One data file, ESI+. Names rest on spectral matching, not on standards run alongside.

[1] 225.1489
99.0438 [16] "C5H7O2+"
109.1011 [14] "C8H13+"
127.1127 [15] "C8H15O+ (C5H6O2 lost)"
137.0957 [18] "C9H13O+ (C4H8O2 lost)"
149.0966 [20] "C10H13O+ (C3H8O2 lost)"
189.1269 [14] "C13H17O+ (2 H2O lost)"
191.1432 [13]
207.1388 [100] "C13H19O2+ (H2O lost)"
209.1543 [25]
225.1485 [62] "precursor"
Assignment: Composition C13H21O3+; not identified further. It comes off at 3.4 min.

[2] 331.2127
97.1005 [26] "C7H13+"
125.0965 [32] "C8H13O+"
139.1118 [21] "C9H15O+"
143.1103 [25]
171.1019 [86] "C9H15O3+"
189.1120 [100] "C9H17O4+"
277.2178 [20]
295.2269 [19]
313.2026 [77] "C17H29O5+ (H2O lost)"
314.2091 [20]
Assignment: C17H31O6+; most likely C17H30O6 as [M+H]+. No structure assigned. It comes off at 5.0 min.

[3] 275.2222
95.0847 [60] "C7H11+"
97.1000 [36]
137.1321 [37] "C10H17+"
147.1192 [28]
149.0232 [42]
203.1792 [45] "C15H23+ (H8O4 lost)"
211.2052 [81] "C14H27O+ (CH2O2 + H2O lost)"
221.1911 [100] "C15H25O+ (3 H2O lost)"
239.2028 [45]
257.2110 [31] "C15H29O3+ (H2O lost)"
Assignment: C15H31O4+; most likely C15H30O4 as [M+H]+. No structure assigned. It comes off at 5.1 min.

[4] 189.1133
97.1010 [21] "C7H13+ (C2H4O4 lost)"
107.0859 [7] "C8H11+ (CH6O4 lost)"
125.0965 [45] "C8H13O+ (CH2O2 + H2O lost)"
126.0993 [4]
135.0797 [3] "C9H11O+ (3 H2O lost)"
143.1078 [4]
153.0898 [4]
171.1016 [70] "C9H15O3+ (H2O lost)"
172.1053 [9]
189.1130 [100] "precursor"
Assignment: C9H16O4, seen as [M+H]+. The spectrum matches Azelaic acid, O=C(O)CCCCCCCC(=O)O (MSI level 2). Shorthand FA 9:1;O2. It comes off at 3.4 min.

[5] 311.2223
125.0959 [58] "C8H13O+"
127.1113 [29] "C8H15O+"
189.1262 [28]
193.1592 [45] "C13H21O+"
211.1697 [91] "C13H23O2+"
275.2000 [51] "C18H27O2+ (2 H2O lost)"
293.2125 [99] "C18H29O3+ (H2O lost)"
294.2167 [30]
295.1902 [32] "C17H27O4+ (CH4 lost)"
311.2232 [100] "precursor"
Assignment: Composition C18H31O4+; not identified further. It comes off at 4.1 min.

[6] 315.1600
107.0500 [100] "C7H7O+"
121.0647 [10] "C8H9O+"
133.0655 [48] "C9H9O+"
177.0902 [11] "C11H13O2+"
191.1079 [14] "C12H15O2+"
211.0757 [22] "C14H11O2+"
237.0913 [21] "C16H13O2+ (C3H10O2 lost)"
279.1394 [21] "C19H19O2+ (2 H2O lost)"
297.1498 [27] "C19H21O3+ (H2O lost)"
298.1530 [9]
Assignment: Composition C19H23O4+; not identified further. It comes off at 3.5 min.

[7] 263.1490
97.1006 [15] "C7H13+"
125.0956 [33] "C8H13O+"
171.1009 [20] "C9H15O3+ (C3H8O3 lost)"
189.1129 [29] "C9H17O4+ (C3H6O2 lost)"
209.1525 [8]
227.1282 [76] "C12H19O4+ (2 H2O lost)"
227.1656 [22]
228.1321 [14]
245.1385 [100] "C12H21O5+ (H2O lost)"
246.1406 [13]
Assignment: C12H23O6+; most likely C12H22O6 as [M+H]+. No structure assigned. Likely class: Hydroxy acids and derivatives. It comes off at 3.3 min.

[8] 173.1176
93.0699 [22] "C7H9+ (C2H8O3 lost)"
95.0853 [80] "C7H11+ (C2H6O3 lost)"
99.0779 [12]
109.1025 [25]
113.0970 [87] "C7H13O+ (C2H4O2 lost)"
119.0866 [20] "C9H11+ (3 H2O lost)"
137.0958 [57] "C9H13O+ (2 H2O lost)"
155.1066 [100] "C9H15O2+ (H2O lost)"
156.1117 [37]
173.1201 [20]
Assignment: C9H17O3+; most likely C9H16O3 as [M+H]+. No structure assigned. It comes off at 3.8 min.

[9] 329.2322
107.0866 [27] "C8H11+"
139.1125 [33] "C9H15O+"
155.1067 [21] "C9H15O2+"
157.1230 [46] "C9H17O2+"
211.1334 [53] "C12H19O3+"
293.2124 [100] "C18H29O3+ (2 H2O lost)"
294.2152 [22]
295.2242 [23]
311.2237 [46] "C18H31O4+ (H2O lost)"
313.2360 [20]
Assignment: C18H33O5+; most likely C18H32O5 as [M+H]+. No structure assigned. It comes off at 4.7 min.

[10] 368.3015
89.0597 [10] "C4H9O2+"
133.0860 [18] "C6H13O3+"
157.1589 [4]
177.1125 [9] "C8H17O4+"
201.1840 [3]
239.1494 [12] "C10H23O6+"
307.2491 [4]
351.2747 [100] "C18H39O6+ (NH3 lost)"
352.2773 [19]
368.3008 [8] "precursor"
Assignment: C18H42NO6+; most likely C18H38O6 as [M+NH4]+. No structure assigned. Likely class: Organooxygen compounds. It comes off at 5.4 min.
Possible structures for C18H38O6 [M+NH4]+ (probability): 3,6,9,12,15-Pentaoxatricosan-1-ol, CCCCCCCCOCCOCCOCCOCCOCCO: 0.27 | CCC(C)CCCCOCCOCCOCCOCCOCCO: 0.08 | CC(C)CCCCCOCCOCCOCCOCCOCCO: 0.05 | CCCCC(C)CCOCCOCCOCCOCCOCCO: 0.04 | something else: 0.56

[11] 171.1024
83.0856 [17] "C6H11+ (C3H4O3 lost)"
97.1014 [62] "C7H13+ (C2H2O3 lost)"
98.1042 [11]
107.0857 [13] "C8H11+ (CH2O2 + H2O lost)"
125.0964 [100] "C8H13O+ (CH2O2 lost)"
126.0982 [14]
135.0811 [8] "C9H11O+ (2 H2O lost)"
153.0908 [14] "C9H13O2+ (H2O lost)"
155.1069 [15]
171.1017 [19] "precursor"
Assignment: Composition C9H15O3+; not identified further. It comes off at 3.4 min.

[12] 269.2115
81.0711 [14]
85.0649 [18] "C5H9O+"
125.0953 [12] "C8H13O+"
135.1164 [23] "C10H15+"
179.1435 [15] "C12H19O+ (C4H10O2 lost)"
205.1615 [12]
250.1904 [15]
251.2012 [100] "C16H27O2+ (H2O lost)"
252.2023 [21]
269.2125 [65] "precursor"
Assignment: Composition C16H29O3+; not identified further. It comes off at 4.9 min.

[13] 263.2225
89.0595 [95]
107.0708 [8] "C4H11O3+"
113.1328 [20] "C8H17+"
133.0861 [64]
147.0796 [7]
151.0968 [100] "C6H15O4+"
152.0992 [8]
157.1586 [11] "C10H21O+"
201.1889 [12]
263.2214 [38] "precursor"
Assignment: C14H31O4+; most likely C14H30O4 as [M+H]+. No structure assigned. Likely class: Organooxygen compounds. It comes off at 5.4 min.
Possible structures for C14H30O4 [M+H]+ (probability): 2-[2-(2-octoxyethoxy)ethoxy]ethanol, CCCCCCCCOCCOCCOCCO: 0.50 | 2-[2-[2-(2-ethylhexoxy)ethoxy]ethoxy]ethanol, CCCCC(CC)COCCOCCOCCO: 0.04 | something else: 0.46

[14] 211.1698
109.1003 [40] "C8H13+"
123.0802 [26] "C8H11O+ (C5H12O lost)"
133.1030 [25]
135.1165 [100] "C10H15+ (C3H8O2 lost)"
137.0964 [25] "C9H13O+ (C4H10O lost)"
151.1122 [31] "C10H15O+ (C3H8O lost)"
151.1482 [38] "C11H19+ (C2H4O2 lost)"
175.1479 [41] "C13H19+ (2 H2O lost)"
193.1583 [66] "C13H21O+ (H2O lost)"
211.1698 [68] "precursor"
Assignment: Composition C13H23O2+; not identified further. It comes off at 3.4 min.

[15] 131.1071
89.0595 [65]
101.0599 [8] "C5H9O2+ (C2H6 lost)"
103.0772 [17]
113.9642 [17]
131.1065 [100] "precursor"
Assignment: C7H15O2+; most likely C7H14O2 as [M+H]+. No structure assigned. Likely class: Fatty Acyls. It comes off at 4.3 min.
Possible structures for C7H14O2 [M+H]+ (probability): 2-methylhexanoic acid, CCCCC(C)C(=O)O: 0.27 | CCCC(C)CC(=O)O: 0.08 | 5-methylhexanoic acid, CC(C)CCCC(=O)O: 0.06 | Heptanoate, CCCCCCC(=O)O: 0.06 | Methyl hexanoate, CCCCCC(=O)OC: 0.05 | something else: 0.48

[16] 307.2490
89.0597 [44] "C4H9O2+"
113.1324 [5] "C8H17+"
133.0861 [36] "C6H13O3+"
151.0959 [8] "C6H15O4+"
157.1590 [10] "C10H21O+"
177.1125 [6] "C8H17O4+"
195.1238 [37] "C8H19O5+"
201.1849 [12] "C12H25O2+"
291.1927 [7]
307.2485 [100] "precursor"
Assignment: Composition C16H35O5+; not identified further. Likely class: Organooxygen compounds. It comes off at 5.4 min.

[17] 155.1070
91.0537 [15] "C7H7+ (C2H8O2 lost)"
93.0696 [25] "C7H9+ (C2H6O2 lost)"
95.0861 [52] "C7H11+ (C2H4O2 lost)"
99.0803 [16] "C6H11O+ (C3H4O lost)"
101.0607 [12] "C5H9O2+ (C4H6 lost)"
109.1021 [29] "C8H13+ (CH2O2 lost)"
113.0600 [25] "C6H9O2+ (C3H6 lost)"
119.0869 [21]
137.0962 [45] "C9H13O+ (H2O lost)"
155.1082 [100] "precursor"
Assignment: Composition C9H15O2+; not identified further. It comes off at 3.8 min.

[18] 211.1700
99.0439 [29] "C5H7O2+"
119.0868 [18]
133.1008 [30] "C10H13+ (C3H10O2 lost)"
135.1164 [100] "C10H15+ (C3H8O2 lost)"
136.1206 [16]
171.0997 [16]
175.1471 [36] "C13H19+ (2 H2O lost)"
193.1194 [19]
193.1597 [42] "C13H21O+ (H2O lost)"
211.1688 [43] "precursor"
Assignment: Composition C13H23O2+; not identified further. It comes off at 4.1 min.

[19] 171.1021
83.0859 [30] "C6H11+ (C3H4O3 lost)"
97.1011 [100] "C7H13+ (C2H2O3 lost)"
101.0953 [19] "C6H13O+ (C3H2O2 lost)"
107.0860 [22] "C8H11+ (CH2O2 + H2O lost)"
125.0955 [94] "C8H13O+ (CH2O2 lost)"
126.0991 [17]
135.0781 [31]
143.1094 [24]
153.0918 [26] "C9H13O2+ (H2O lost)"
171.1004 [24] "precursor"
Assignment: Composition C9H15O3+; not identified further. It comes off at 3.3 min.
Possible structures for C9H14O3 [M+H]+ (probability): 3-butyl-3-methyloxolane-2,5-dione, CCCCC1(C)CC(=O)OC1=O: 0.05 | 3,3,4,4-tetramethyloxane-2,6-dione, CC1(C)CC(=O)OC(=O)C1(C)C: 0.05 | 3-methyl-3-propyloxane-2,6-dione, CCCC1(C)CCC(=O)OC1=O: 0.03 | something else: 0.87

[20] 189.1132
97.1008 [27] "C7H13+ (C2H4O4 lost)"
98.1053 [6]
107.0859 [15] "C8H11+ (CH6O4 lost)"
125.0970 [75] "C8H13O+ (CH2O2 + H2O lost)"
126.1029 [11]
143.1087 [6]
153.0886 [5]
171.1019 [94] "C9H15O3+ (H2O lost)"
172.1066 [8]
189.1129 [100] "precursor"
Assignment: [M+H]+ of C9H16O4. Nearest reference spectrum Azelaic acid, O=C(O)CCCCCCCC(=O)O; the fit is partial, so an isomer is as likely. Lipid shorthand: FA 9:1;O2. It comes off at 3.3 min.

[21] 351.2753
89.0596 [45] "C4H9O2+"
133.0860 [54] "C6H13O3+"
151.0960 [6] "C6H15O4+"
157.1580 [8] "C10H21O+"
177.1117 [18] "C8H17O4+"
201.1849 [18] "C12H25O2+"
239.1497 [33] "C10H23O6+"
240.1519 [7]
245.2122 [6] "C14H29O3+"
351.2747 [100] "precursor"
Assignment: C18H39O6+; most likely C18H38O6 as [M+H]+. No structure assigned. It comes off at 5.4 min.
Possible structures for C18H38O6 [M+H]+ (probability): 3,6,9,12,15-Pentaoxatricosan-1-ol, CCCCCCCCOCCOCCOCCOCCOCCO: 0.27 | something else: 0.73

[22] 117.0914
75.0451 [7] "C3H7O2+ (C3H6 lost)"
81.0685 [6]
83.0489 [4] "C5H7O+ (CH6O lost)"
87.0444 [6] "C4H7O2+ (C2H6 lost)"
89.0591 [25] "C4H9O2+ (C2H4 lost)"
90.0647 [4]
97.0649 [3]
99.0831 [4]
107.0702 [3]
117.0915 [100] "precursor"
Assignment: C6H13O2+; most likely C6H12O2 as [M+H]+. No structure assigned. Likely class: Fatty Acyls. It comes off at 3.7 min.
Possible structures for C6H12O2 [M+H]+ (probability): hexanoate, CCCCCC(=O)O: 0.37 | 4-Methylvaleric acid, CC(C)CCC(=O)O: 0.07 | 2-Methylvaleric Acid, CCCC(C)C(=O)O: 0.04 | 2,2-dimethylbutyric acid, CCC(C)(C)C(=O)O: 0.03 | 2-ethylbutyric acid, CCC(CC)C(=O)O: 0.03 | something else: 0.46

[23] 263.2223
89.0600 [61]
107.0709 [14] "C4H11O3+"
113.1348 [13]
133.0853 [43]
151.0969 [100] "C6H15O4+"
157.1577 [14] "C10H21O+"
201.1855 [13] "C12H25O2+ (C2H6O2 lost)"
227.9827 [11]
245.1513 [13]
263.2201 [56] "precursor"
Assignment: C14H31O4+; most likely C14H30O4 as [M+H]+. No structure assigned. Likely class: Organooxygen compounds. It comes off at 5.4 min.
Possible structures for C14H30O4 [M+H]+ (probability): 2-[2-(2-octoxyethoxy)ethoxy]ethanol, CCCCCCCCOCCOCCOCCO: 0.45 | 2-[2-[2-(2-ethylhexoxy)ethoxy]ethoxy]ethanol, CCCCC(CC)COCCOCCOCCO: 0.04 | something else: 0.51

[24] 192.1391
91.0537 [3] "C7H7+"
109.0625 [2]
119.0493 [30] "C8H7O+ (C4H11N lost)"
120.0532 [4]
135.1122 [2]
150.0672 [2]
175.1492 [4]
179.0264 [2]
188.1108 [1]
192.1385 [100] "precursor"
Assignment: Composition C12H18NO+; not identified further. Likely class: Benzene and substituted derivatives. It comes off at 4.4 min.

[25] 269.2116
97.1016 [8] "C7H13+"
109.1005 [10] "C8H13+"
135.1158 [7] "C10H15+"
209.1479 [8]
233.1897 [8] "C16H25O+ (2 H2O lost)"
251.1591 [9]
251.2011 [100] "C16H27O2+ (H2O lost)"
252.2055 [7]
253.1824 [10]
269.2105 [64] "precursor"
Assignment: Composition C16H29O3+; not identified further. It comes off at 4.9 min.

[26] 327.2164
99.0451 [68] "C5H7O2+"
107.0858 [76] "C8H11+"
125.0986 [58]
157.1005 [49] "C12H13+"
189.1253 [53]
223.1334 [58] "C13H19O3+"
291.1973 [56] "C18H27O3+ (2 H2O lost)"
309.2073 [100] "C18H29O4+ (H2O lost)"
325.1672 [55]
325.2009 [58]
Assignment: Tentative composition C18H31O5+. It comes off at 3.6 min.

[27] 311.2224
125.0949 [28]
127.1115 [49] "C8H15O+"
149.0943 [35]
155.1061 [38] "C9H15O2+"
193.1585 [35] "C13H21O+"
211.1700 [100] "C13H23O2+"
275.2011 [65] "C18H27O2+ (2 H2O lost)"
293.2112 [90] "C18H29O3+ (H2O lost)"
295.1918 [65] "C17H27O4+ (CH4 lost)"
311.2204 [76] "precursor"
Assignment: Composition C18H31O4+; not identified further. It comes off at 4.0 min.

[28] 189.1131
97.1010 [21] "C7H13+ (C2H4O4 lost)"
101.0962 [7] "C6H13O+ (C3H4O3 lost)"
107.0847 [13] "C8H11+ (CH6O4 lost)"
125.0968 [44] "C8H13O+ (CH2O2 + H2O lost)"
126.0978 [8]
135.0795 [6] "C9H11O+ (3 H2O lost)"
153.0930 [6]
171.1024 [59] "C9H15O3+ (H2O lost)"
172.1068 [8]
189.1128 [100] "precursor"
Assignment: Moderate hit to Azelaic acid, O=C(O)CCCCCCCC(=O)O; C9H16O4 as [M+H]+. The formula is firmer than the structure. Lipid shorthand: FA 9:1;O2. (Lipids and lipid-like molecules > Fatty Acyls). It comes off at 3.3 min.

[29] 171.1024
79.0551 [8] "C6H7+ (C3H8O3 lost)"
93.0703 [7] "C7H9+ (C2H6O3 lost)"
99.0443 [30] "C5H7O2+ (C4H8O lost)"
101.0235 [23] "C4H5O3+ (C5H10 lost)"
107.0859 [32] "C8H11+ (CH2O2 + H2O lost)"
111.0445 [27] "C6H7O2+ (C3H8O lost)"
125.0973 [15]
135.0803 [10] "C9H11O+ (2 H2O lost)"
153.0939 [9]
171.1020 [100] "precursor"
Assignment: Composition C9H15O3+; not identified further. It comes off at 4.3 min.

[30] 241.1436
99.0440 [46] "C5H7O2+"
125.0953 [84] "C8H13O+"
126.1009 [33]
143.1067 [64] "C8H15O2+ (C5H6O2 lost)"
183.1016 [68] "C10H15O3+ (C3H6O lost)"
207.1026 [86] "C12H15O3+ (CH6O lost)"
207.1354 [44]
223.1327 [100] "C13H19O3+ (H2O lost)"
225.1111 [49] "C12H17O4+ (CH4 lost)"
241.1432 [55] "precursor"
Assignment: Tentative composition C13H21O4+. It comes off at 3.2 min.

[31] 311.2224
95.0839 [6]
99.0812 [7] "C6H11O+"
185.0238 [6]
215.1765 [7]
275.1985 [9]
277.2135 [7]
293.2106 [100] "C18H29O3+ (H2O lost)"
294.2147 [14]
295.2263 [16]
311.2236 [12] "precursor"
Assignment: Composition C18H31O4+; not identified further. It comes off at 5.9 min.

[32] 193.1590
95.0849 [12] "C7H11+ (C6H10O lost)"
105.0700 [13] "C8H9+ (C5H12O lost)"
107.0858 [33] "C8H11+ (C5H10O lost)"
119.0833 [12]
133.1018 [14] "C10H13+ (C3H8O lost)"
135.1162 [100] "C10H15+ (C3H6O lost)"
136.1189 [12]
137.0952 [20] "C9H13O+ (C4H8 lost)"
175.1478 [69] "C13H19+ (H2O lost)"
193.1584 [51] "precursor"
Assignment: Composition C13H21O+; not identified further. It comes off at 4.2 min.

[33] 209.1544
109.1012 [18] "C8H13+"
133.1015 [51] "C10H13+ (C3H8O2 lost)"
135.1172 [22] "C10H15+ (C3H6O2 lost)"
137.0964 [20] "C9H13O+ (C4H8O lost)"
153.0919 [31] "C9H13O2+ (C4H8 lost)"
165.1269 [31] "C11H17O+ (C2H4O lost)"
175.1476 [18]
191.1441 [35] "C13H19O+ (H2O lost)"
193.1588 [22]
209.1545 [100] "precursor"
Assignment: Composition C13H21O2+; not identified further. It comes off at 3.8 min.

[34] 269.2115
81.0711 [11]
133.1031 [11]
135.1176 [10] "C10H15+"
233.1888 [15] "C16H25O+ (2 H2O lost)"
251.1644 [11]
251.2017 [100] "C16H27O2+ (H2O lost)"
252.2034 [22]
253.1778 [10]
267.1578 [11]
269.2123 [77] "precursor"
Assignment: Composition C16H29O3+; not identified further. It comes off at 4.8 min.

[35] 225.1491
99.0446 [19] "C5H7O2+"
123.0804 [13] "C8H11O+"
137.0958 [23] "C9H13O+ (C4H8O2 lost)"
149.0961 [18] "C10H13O+ (C3H8O2 lost)"
163.1155 [14]
165.1270 [15] "C11H17O+ (C2H4O2 lost)"
207.1368 [100] "C13H19O2+ (H2O lost)"
208.1390 [18]
209.1506 [15]
225.1483 [77] "precursor"
Assignment: C13H21O3+; most likely C13H20O3 as [M+H]+. No structure assigned. It comes off at 3.4 min.

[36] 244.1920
95.0865 [15] "C7H11+"
97.1025 [13]
125.0965 [20] "C8H13O+"
131.0880 [12]
163.1505 [21]
172.0965 [14] "C8H14NO3+ (C5H12 lost)"
180.1754 [34] "C12H22N+ (CH2O2 + H2O lost)"
207.1409 [15]
226.1799 [100] "C13H24NO2+ (H2O lost)"
227.1835 [22]
Assignment: C13H26NO3+; most likely C13H25NO3 as [M+H]+. No structure assigned. It comes off at 4.3 min.
Possible structures for C13H25NO3 [M+H]+ (probability): N-Undecanoylglycine, CCCCCCCCCCC(=O)NCC(=O)O: 0.31 | something else: 0.69

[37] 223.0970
121.0271 [4]
121.0993 [5]
149.0242 [100] "C8H5O3+ (C4H10O lost)"
150.0281 [14]
151.0332 [5]
164.1499 [4]
165.1346 [5]
205.0882 [5]
205.1848 [5]
223.0979 [11] "precursor"
Assignment: C12H15O4+; most likely C12H14O4 as [M+H]+. No structure assigned. Likely class: Benzene and substituted derivatives. It comes off at 4.5 min.
Possible structures for C12H14O4 [M+H]+ (probability): Diethyl phthalate, CCOC(=O)c1ccccc1C(=O)OCC: 0.24 | Monobutyl phthalate, CCCCOC(=O)c1ccccc1C(=O)O: 0.13 | something else: 0.63

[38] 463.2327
107.0490 [52] "C7H7O+"
131.0501 [51] "C9H7O+"
173.0594 [26] "C11H9O2+"
211.0785 [33]
281.1545 [38] "C19H21O2+"
283.1700 [100] "C19H23O2+"
307.1690 [68]
349.1787 [62] "C23H25O3+"
350.1866 [24] "C23H26O3+•"
391.1933 [26]
Assignment: C25H35O8+; most likely C25H34O8 as [M+H]+. No structure assigned. It comes off at 3.8 min.
Possible structures for C25H34O8 [M+H]+ (probability): OCC1OC(OC(CCCCc2ccc(O)cc2)CCc2ccc(O)cc2)C(O)C(O)C1O: 0.10 | something else: 0.90

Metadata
Listed for the study as a whole: Homo sapiens, environmental samples
Acquired on: maXis
Preparation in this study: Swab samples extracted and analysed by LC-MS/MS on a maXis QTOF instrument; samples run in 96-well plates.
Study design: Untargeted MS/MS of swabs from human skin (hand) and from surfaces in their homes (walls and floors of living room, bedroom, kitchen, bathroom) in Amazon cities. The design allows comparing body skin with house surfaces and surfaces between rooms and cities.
Material: house wall surface
Project: Amazon skin and environmental samples
